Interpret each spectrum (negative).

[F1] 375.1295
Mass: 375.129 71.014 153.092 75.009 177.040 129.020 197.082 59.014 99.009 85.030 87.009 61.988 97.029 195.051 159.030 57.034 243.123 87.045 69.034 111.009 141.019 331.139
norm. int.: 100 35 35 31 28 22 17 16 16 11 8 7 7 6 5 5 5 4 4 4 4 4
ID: Ion formula C16H23O10-; adduct and structure open. Estimated probability 1.00. Energy setting: 27.5.
Peak assignments: m/z 375.129 precursor | m/z 197.082 C10H13O4- (loss of C6H10O6) | m/z 195.051 C6H11O7- (loss of C10H12O3) | m/z 177.040 C6H9O6- (loss of C10H14O4) | m/z 159.030 C6H7O5- | m/z 153.092 C9H13O2- | m/z 141.019 C6H5O4- | m/z 129.020 C5H5O4- | m/z 111.009 C5H3O3- | m/z 99.009 C4H3O3- | m/z 97.029 C5H5O2- | m/z 87.045 C4H7O2- | m/z 87.009 C3H3O3- | m/z 85.030 C4H5O2- | m/z 75.009 C2H3O3- | m/z 71.014 C3H3O2- | m/z 69.034 C4H5O- | m/z 59.014 C2H3O2- | m/z 57.034 C3H5O-

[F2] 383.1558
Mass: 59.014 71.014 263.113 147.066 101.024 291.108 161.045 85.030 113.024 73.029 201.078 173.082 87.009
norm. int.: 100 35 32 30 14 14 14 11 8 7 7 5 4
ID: Ion formula C15H27O11-; adduct and structure open. Estimated probability 0.98. Energy setting: 27.5.
Peak assignments: m/z 201.078 C9H13O5- (loss of C6H14O6) | m/z 173.082 C8H13O4- | m/z 161.045 C6H9O5- | m/z 147.066 C6H11O4- | m/z 113.024 C5H5O3- | m/z 101.024 C4H5O3- | m/z 87.009 C3H3O3- | m/z 85.030 C4H5O2- | m/z 73.029 C3H5O2- | m/z 71.014 C3H3O2- | m/z 59.014 C2H3O2-

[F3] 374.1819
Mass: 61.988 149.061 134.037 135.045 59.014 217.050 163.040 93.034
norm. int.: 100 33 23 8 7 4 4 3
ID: Tentative composition C17H28NO8-. Estimated probability 0.76. Energy setting: 27.5.
Peak assignments: m/z 149.061 C9H9O2- | m/z 135.045 C8H7O2- | m/z 134.037 C8H6O2-• | m/z 59.014 C2H3O2-

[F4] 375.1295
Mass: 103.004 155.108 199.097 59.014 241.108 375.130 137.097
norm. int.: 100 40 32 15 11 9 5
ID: C16H23O10-; most likely C16H24O10 as [M-H]-. No structure assigned. Estimated probability 0.99. Energy setting: 27.5.
Peak assignments: m/z 375.130 precursor | m/z 241.108 C12H17O5- (loss of C4H6O5) | m/z 199.097 C10H15O4- (loss of C6H8O6) | m/z 155.108 C9H15O2- | m/z 137.097 C9H13O- | m/z 103.004 C3H3O4- | m/z 59.014 C2H3O2-

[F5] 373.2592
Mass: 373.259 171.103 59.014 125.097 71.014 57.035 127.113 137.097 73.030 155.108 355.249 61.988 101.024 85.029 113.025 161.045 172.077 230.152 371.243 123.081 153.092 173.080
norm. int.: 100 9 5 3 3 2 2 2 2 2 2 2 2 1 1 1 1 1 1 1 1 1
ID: Ion formula C20H37O6-; adduct and structure open. Estimated probability 1.00. Energy setting: 27.5.
Peak assignments: m/z 373.259 precursor | m/z 171.103 C9H15O3- | m/z 161.045 C6H9O5- | m/z 155.108 C9H15O2- | m/z 153.092 C9H13O2- | m/z 137.097 C9H13O- | m/z 127.113 C8H15O- | m/z 125.097 C8H13O- | m/z 123.081 C8H11O- | m/z 113.025 C5H5O3- | m/z 101.024 C4H5O3- | m/z 85.029 C4H5O2- | m/z 73.030 C3H5O2- | m/z 71.014 C3H3O2- | m/z 59.014 C2H3O2- | m/z 57.035 C3H5O-

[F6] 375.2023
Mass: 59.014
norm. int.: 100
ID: Ion formula C18H31O8-; adduct and structure open. Estimated probability 1.00. Energy setting: 27.5.
Peak assignments: m/z 59.014 C2H3O2-

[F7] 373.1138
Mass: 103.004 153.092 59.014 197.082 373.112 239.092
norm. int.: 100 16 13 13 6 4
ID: C16H21O10-; most likely C16H22O10 as [M-H]-. No structure assigned. Estimated probability 0.97. Energy setting: 27.5.
Peak assignments: m/z 373.112 precursor | m/z 197.082 C10H13O4- (loss of C6H8O6) | m/z 153.092 C9H13O2- | m/z 103.004 C3H3O4- | m/z 59.014 C2H3O2-

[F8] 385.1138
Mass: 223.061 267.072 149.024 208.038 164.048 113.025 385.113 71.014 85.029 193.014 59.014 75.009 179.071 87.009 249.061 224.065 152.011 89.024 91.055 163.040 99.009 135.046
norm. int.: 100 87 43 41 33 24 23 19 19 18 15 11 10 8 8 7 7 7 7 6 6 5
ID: C17H21O10-; most likely C17H22O10 as [M-H]-. No structure assigned. Estimated probability 0.98. Energy setting: 27.5.
Peak assignments: m/z 385.113 precursor | m/z 223.061 C11H11O5- (loss of C6H10O5) | m/z 208.038 C10H8O5-• | m/z 193.014 C9H5O5- (loss of C8H16O5) | m/z 179.071 C10H11O3- | m/z 164.048 C9H8O3-• | m/z 163.040 C9H7O3- | m/z 149.024 C8H5O3- | m/z 135.046 C8H7O2- | m/z 113.025 C5H5O3- | m/z 99.009 C4H3O3- | m/z 91.055 C7H7- | m/z 89.024 C3H5O3- | m/z 87.009 C3H3O3- | m/z 85.029 C4H5O2- | m/z 75.009 C2H3O3- | m/z 71.014 C3H3O2- | m/z 59.014 C2H3O2-

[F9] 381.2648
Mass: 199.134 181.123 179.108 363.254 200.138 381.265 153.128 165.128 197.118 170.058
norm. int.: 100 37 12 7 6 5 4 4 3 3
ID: Ion formula C22H37O5-; adduct and structure open. Estimated probability 1.00. Energy setting: 27.5.
Peak assignments: m/z 381.265 precursor | m/z 363.254 C22H35O4- (loss of H2O) | m/z 199.134 C11H19O3- (loss of C11H18O2) | m/z 181.123 C11H17O2- | m/z 179.108 C11H15O2- | m/z 153.128 C10H17O-

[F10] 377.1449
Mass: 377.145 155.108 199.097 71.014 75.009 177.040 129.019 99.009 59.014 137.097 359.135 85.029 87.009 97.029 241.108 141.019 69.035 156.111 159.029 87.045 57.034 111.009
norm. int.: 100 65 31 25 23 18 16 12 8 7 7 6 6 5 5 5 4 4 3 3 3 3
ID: Ion formula C16H25O10-; adduct and structure open. Estimated probability 1.00. Energy setting: 27.5.
Peak assignments: m/z 377.145 precursor | m/z 359.135 C16H23O9- (loss of H2O) | m/z 241.108 C12H17O5- (loss of C4H8O5) | m/z 199.097 C10H15O4- (loss of C6H10O6) | m/z 177.040 C6H9O6- | m/z 159.029 C6H7O5- | m/z 155.108 C9H15O2- | m/z 141.019 C6H5O4- | m/z 137.097 C9H13O- | m/z 129.019 C5H5O4- | m/z 111.009 C5H3O3- | m/z 99.009 C4H3O3- | m/z 97.029 C5H5O2- | m/z 87.045 C4H7O2- | m/z 87.009 C3H3O3- | m/z 85.029 C4H5O2- | m/z 75.009 C2H3O3- | m/z 71.014 C3H3O2- | m/z 69.035 C4H5O- | m/z 59.014 C2H3O2- | m/z 57.034 C3H5O-

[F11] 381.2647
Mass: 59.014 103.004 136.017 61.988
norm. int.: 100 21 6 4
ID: Tentative composition C22H37O5-. Estimated probability 0.68. Energy setting: 27.5.
Peak assignments: m/z 103.004 C3H3O4- | m/z 59.014 C2H3O2-

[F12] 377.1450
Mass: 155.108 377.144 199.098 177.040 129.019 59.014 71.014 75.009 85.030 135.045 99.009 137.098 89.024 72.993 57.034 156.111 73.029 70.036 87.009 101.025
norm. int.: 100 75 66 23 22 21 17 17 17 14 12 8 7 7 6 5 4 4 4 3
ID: Ion formula C16H25O10-; adduct and structure open. Estimated probability 1.00. Energy setting: 27.5.
Peak assignments: m/z 377.144 precursor | m/z 199.098 C10H15O4- (loss of C6H10O6) | m/z 177.040 C6H9O6- | m/z 155.108 C9H15O2- | m/z 137.098 C9H13O- | m/z 135.045 C8H7O2- | m/z 129.019 C5H5O4- | m/z 99.009 C4H3O3- | m/z 89.024 C3H5O3- | m/z 85.030 C4H5O2- | m/z 75.009 C2H3O3- | m/z 72.993 C2HO3- | m/z 71.014 C3H3O2- | m/z 59.014 C2H3O2- | m/z 57.034 C3H5O-

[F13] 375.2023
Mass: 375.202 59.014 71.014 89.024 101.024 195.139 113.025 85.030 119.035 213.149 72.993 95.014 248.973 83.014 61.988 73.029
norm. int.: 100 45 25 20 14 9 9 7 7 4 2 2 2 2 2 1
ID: C18H31O8-; most likely C18H32O8 as [M-H]-. No structure assigned. Estimated probability 0.99. Energy setting: 27.5.
Peak assignments: m/z 375.202 precursor | m/z 213.149 C12H21O3- (loss of C6H10O5) | m/z 195.139 C12H19O2- (loss of C6H12O6) | m/z 119.035 C4H7O4- | m/z 113.025 C5H5O3- | m/z 101.024 C4H5O3- | m/z 95.014 C5H3O2- | m/z 89.024 C3H5O3- | m/z 85.030 C4H5O2- | m/z 83.014 C4H3O2- | m/z 72.993 C2HO3- | m/z 71.014 C3H3O2- | m/z 59.014 C2H3O2-
Ranked candidates for C18H32O8 [M-H]-: 25% O=C(O)CCCCCCCC=CCCOC1OC(CO)C(O)C(O)C1O | 75% something else

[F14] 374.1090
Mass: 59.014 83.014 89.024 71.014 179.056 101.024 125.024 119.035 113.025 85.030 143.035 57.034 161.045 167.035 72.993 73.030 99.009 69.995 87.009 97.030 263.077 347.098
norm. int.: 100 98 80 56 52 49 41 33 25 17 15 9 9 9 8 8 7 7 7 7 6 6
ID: C15H20NO10-; most likely C15H21NO10 as [M-H]-. No structure assigned. Estimated probability 0.71. Energy setting: 27.5.
Peak assignments: m/z 347.098 C14H19O10- (loss of HCN) | m/z 179.056 C6H11O6- (loss of C9H9NO4) | m/z 167.035 C8H7O4- | m/z 161.045 C6H9O5- | m/z 143.035 C6H7O4- | m/z 125.024 C6H5O3- | m/z 119.035 C4H7O4- | m/z 113.025 C5H5O3- | m/z 101.024 C4H5O3- | m/z 99.009 C4H3O3- | m/z 97.030 C5H5O2- | m/z 89.024 C3H5O3- | m/z 87.009 C3H3O3- | m/z 85.030 C4H5O2- | m/z 83.014 C4H3O2- | m/z 73.030 C3H5O2- | m/z 72.993 C2HO3- | m/z 71.014 C3H3O2- | m/z 59.014 C2H3O2- | m/z 57.034 C3H5O-

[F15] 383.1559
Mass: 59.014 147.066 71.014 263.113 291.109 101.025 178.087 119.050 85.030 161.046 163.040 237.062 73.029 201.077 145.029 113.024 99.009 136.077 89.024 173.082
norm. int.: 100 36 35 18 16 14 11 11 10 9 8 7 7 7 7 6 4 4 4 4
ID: Ion formula C15H27O11-; adduct and structure open. Estimated probability 0.98. Energy setting: 27.5.
Peak assignments: m/z 291.109 C12H19O8- (loss of C3H8O3) | m/z 237.062 C8H13O8- (loss of C7H14O3) | m/z 201.077 C9H13O5- (loss of C6H14O6) | m/z 163.040 C9H7O3- | m/z 161.046 C6H9O5- | m/z 147.066 C6H11O4- | m/z 145.029 C9H5O2- | m/z 119.050 C8H7O- | m/z 113.024 C5H5O3- | m/z 101.025 C4H5O3- | m/z 99.009 C4H3O3- | m/z 85.030 C4H5O2- | m/z 73.029 C3H5O2- | m/z 71.014 C3H3O2- | m/z 59.014 C2H3O2-

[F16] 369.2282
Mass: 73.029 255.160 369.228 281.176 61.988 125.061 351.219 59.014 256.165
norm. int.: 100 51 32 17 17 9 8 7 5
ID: Ion formula C20H33O6-; adduct and structure open. Estimated probability 0.99. Energy setting: 27.5.
Peak assignments: m/z 369.228 precursor | m/z 351.219 C20H31O5- (loss of H2O) | m/z 255.160 C14H23O4- (loss of C6H10O2) | m/z 125.061 C7H9O2- | m/z 73.029 C3H5O2- | m/z 59.014 C2H3O2-

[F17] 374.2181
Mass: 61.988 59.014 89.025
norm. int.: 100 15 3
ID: Ion formula C18H32NO7-; adduct and structure open. Estimated probability 0.95. Energy setting: 27.5.
Peak assignments: m/z 59.014 C2H3O2-

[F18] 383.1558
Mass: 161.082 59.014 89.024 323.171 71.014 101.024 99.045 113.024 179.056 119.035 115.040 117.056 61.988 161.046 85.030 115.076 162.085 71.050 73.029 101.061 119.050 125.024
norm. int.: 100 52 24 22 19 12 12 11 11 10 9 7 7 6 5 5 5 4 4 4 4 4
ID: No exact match. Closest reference: Trehalose, OCC1OC(OC2OC(CO)C(O)C(O)C2O)C(O)C(O)C1O ([M-H]- 341.1089), shifted by +42.0470 (+C3H6). Ion C15H27O11-, neutral C15H28O11. The link is tentative. Energy setting: 27.5.
Peak assignments: m/z 179.056 C6H11O6- | m/z 161.082 C7H13O4- | m/z 161.046 C6H9O5- | m/z 125.024 C6H5O3- | m/z 119.035 C4H7O4- | m/z 115.076 C6H11O2- | m/z 115.040 C5H7O3- | m/z 113.024 C5H5O3- | m/z 101.061 C5H9O2- | m/z 101.024 C4H5O3- | m/z 89.024 C3H5O3- | m/z 85.030 C4H5O2- | m/z 73.029 C3H5O2- | m/z 71.014 C3H3O2- | m/z 59.014 C2H3O2-

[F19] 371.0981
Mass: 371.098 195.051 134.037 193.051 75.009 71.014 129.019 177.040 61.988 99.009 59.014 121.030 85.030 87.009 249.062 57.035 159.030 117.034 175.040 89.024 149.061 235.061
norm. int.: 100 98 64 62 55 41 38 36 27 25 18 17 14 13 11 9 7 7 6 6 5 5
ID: Ion formula C16H19O10-; adduct and structure open. Estimated probability 1.00. Energy setting: 27.5.
Peak assignments: m/z 371.098 precursor | m/z 249.062 C9H13O8- (loss of C7H6O2) | m/z 235.061 C12H11O5- (loss of C4H8O5) | m/z 195.051 C6H11O7- (loss of C10H8O3) | m/z 193.051 C10H9O4- (loss of C6H10O6) | m/z 177.040 C6H9O6- (loss of C10H10O4) | m/z 175.040 C10H7O3- (loss of C6H12O7) | m/z 159.030 C6H7O5- | m/z 149.061 C9H9O2- | m/z 134.037 C8H6O2-• | m/z 129.019 C5H5O4- | m/z 121.030 C7H5O2- | m/z 117.034 C8H5O- | m/z 99.009 C4H3O3- | m/z 89.024 C3H5O3- | m/z 87.009 C3H3O3- | m/z 85.030 C4H5O2- | m/z 75.009 C2H3O3- | m/z 71.014 C3H3O2- | m/z 59.014 C2H3O2- | m/z 57.035 C3H5O-

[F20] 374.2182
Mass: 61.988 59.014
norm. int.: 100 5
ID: Ion formula C18H32NO7-; adduct and structure open. Estimated probability 0.95. Energy setting: 27.5.
Peak assignments: m/z 59.014 C2H3O2-

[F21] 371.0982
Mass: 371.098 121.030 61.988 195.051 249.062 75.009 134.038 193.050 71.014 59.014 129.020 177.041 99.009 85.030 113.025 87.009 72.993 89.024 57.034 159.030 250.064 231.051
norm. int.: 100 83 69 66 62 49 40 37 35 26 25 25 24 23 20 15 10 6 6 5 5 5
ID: Ion formula C16H19O10-; adduct and structure open. Estimated probability 1.00. Energy setting: 27.5.
Peak assignments: m/z 371.098 precursor | m/z 249.062 C9H13O8- (loss of C7H6O2) | m/z 231.051 C9H11O7- (loss of C7H8O3) | m/z 195.051 C6H11O7- (loss of C10H8O3) | m/z 193.050 C10H9O4- (loss of C6H10O6) | m/z 177.041 C6H9O6- (loss of C10H10O4) | m/z 159.030 C6H7O5- | m/z 134.038 C8H6O2-• | m/z 129.020 C5H5O4- | m/z 121.030 C7H5O2- | m/z 113.025 C5H5O3- | m/z 99.009 C4H3O3- | m/z 89.024 C3H5O3- | m/z 87.009 C3H3O3- | m/z 85.030 C4H5O2- | m/z 75.009 C2H3O3- | m/z 72.993 C2HO3- | m/z 71.014 C3H3O2- | m/z 59.014 C2H3O2- | m/z 57.034 C3H5O-

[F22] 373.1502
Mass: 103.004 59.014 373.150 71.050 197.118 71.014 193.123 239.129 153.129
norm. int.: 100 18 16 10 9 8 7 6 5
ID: C17H25O9-; most likely C17H26O9 as [M-H]-. No structure assigned. Estimated probability 0.85. Energy setting: 27.5.
Peak assignments: m/z 373.150 precursor | m/z 239.129 C13H19O4- (loss of C4H6O5) | m/z 197.118 C11H17O3- (loss of C6H8O6) | m/z 193.123 C12H17O2- (loss of C5H8O7) | m/z 153.129 C10H17O- | m/z 103.004 C3H3O4- | m/z 71.050 C4H7O- | m/z 71.014 C3H3O2- | m/z 59.014 C2H3O2-

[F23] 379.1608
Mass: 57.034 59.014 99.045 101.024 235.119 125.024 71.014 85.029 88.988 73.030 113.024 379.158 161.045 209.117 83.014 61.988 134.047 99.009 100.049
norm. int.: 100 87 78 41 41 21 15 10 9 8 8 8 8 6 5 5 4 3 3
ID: C16H27O10-; most likely C16H28O10 as [M-H]-. No structure assigned. Likely class: Saccharolipids. Estimated probability 0.99. Energy setting: 27.5.
Peak assignments: m/z 379.158 precursor | m/z 235.119 C10H19O6- (loss of C6H8O4) | m/z 161.045 C6H9O5- | m/z 125.024 C6H5O3- | m/z 113.024 C5H5O3- | m/z 101.024 C4H5O3- | m/z 99.045 C5H7O2- | m/z 88.988 C2HO4- | m/z 85.029 C4H5O2- | m/z 83.014 C4H3O2- | m/z 73.030 C3H5O2- | m/z 71.014 C3H3O2- | m/z 59.014 C2H3O2- | m/z 57.034 C3H5O-
Ranked candidates for C16H28O10 [M-H]-: 12% CCC(C)OC1OC(COC(=O)CC(C)(O)CC(=O)O)C(O)C(O)C1O (in silico) | 5% CC(C)COC1OC(COC(=O)CC(C)(O)CC(=O)O)C(O)C(O)C1O (in silico) | 83% something else

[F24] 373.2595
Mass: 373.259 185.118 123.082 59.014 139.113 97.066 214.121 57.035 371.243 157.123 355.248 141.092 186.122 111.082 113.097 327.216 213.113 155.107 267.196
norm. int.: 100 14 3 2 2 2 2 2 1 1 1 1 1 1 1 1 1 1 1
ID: Ion formula C20H37O6-; adduct and structure open. Estimated probability 1.00. Energy setting: 27.5.
Peak assignments: m/z 373.259 precursor | m/z 213.113 C11H17O4- (loss of C9H20O2) | m/z 185.118 C10H17O3- (loss of C10H20O3) | m/z 157.123 C9H17O2- | m/z 141.092 C8H13O2- | m/z 139.113 C9H15O- | m/z 123.082 C8H11O- | m/z 113.097 C7H13O- | m/z 111.082 C7H11O- | m/z 97.066 C6H9O- | m/z 59.014 C2H3O2- | m/z 57.035 C3H5O-

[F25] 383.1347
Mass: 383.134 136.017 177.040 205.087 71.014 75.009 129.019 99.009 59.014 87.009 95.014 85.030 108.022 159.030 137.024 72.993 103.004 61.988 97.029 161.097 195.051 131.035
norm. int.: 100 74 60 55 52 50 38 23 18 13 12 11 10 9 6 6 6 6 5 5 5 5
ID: Ion formula C18H23O9-; adduct and structure open. Estimated probability 1.00. Energy setting: 27.5.
Peak assignments: m/z 383.134 precursor | m/z 205.087 C12H13O3- (loss of C6H10O6) | m/z 195.051 C6H11O7- (loss of C12H12O2) | m/z 177.040 C6H9O6- | m/z 161.097 C11H13O- | m/z 159.030 C6H7O5- | m/z 136.017 C7H4O3-• | m/z 131.035 C5H7O4- | m/z 129.019 C5H5O4- | m/z 108.022 C6H4O2-• | m/z 103.004 C3H3O4- | m/z 99.009 C4H3O3- | m/z 97.029 C5H5O2- | m/z 95.014 C5H3O2- | m/z 87.009 C3H3O3- | m/z 85.030 C4H5O2- | m/z 75.009 C2H3O3- | m/z 72.993 C2HO3- | m/z 71.014 C3H3O2- | m/z 59.014 C2H3O2-

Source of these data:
Species named by the depositors: Sedum alfredii
Mass spectrometer: Q Exactive
Study: Reference metabolome of Sedum alfredii, several tissues, redundant spectra removed
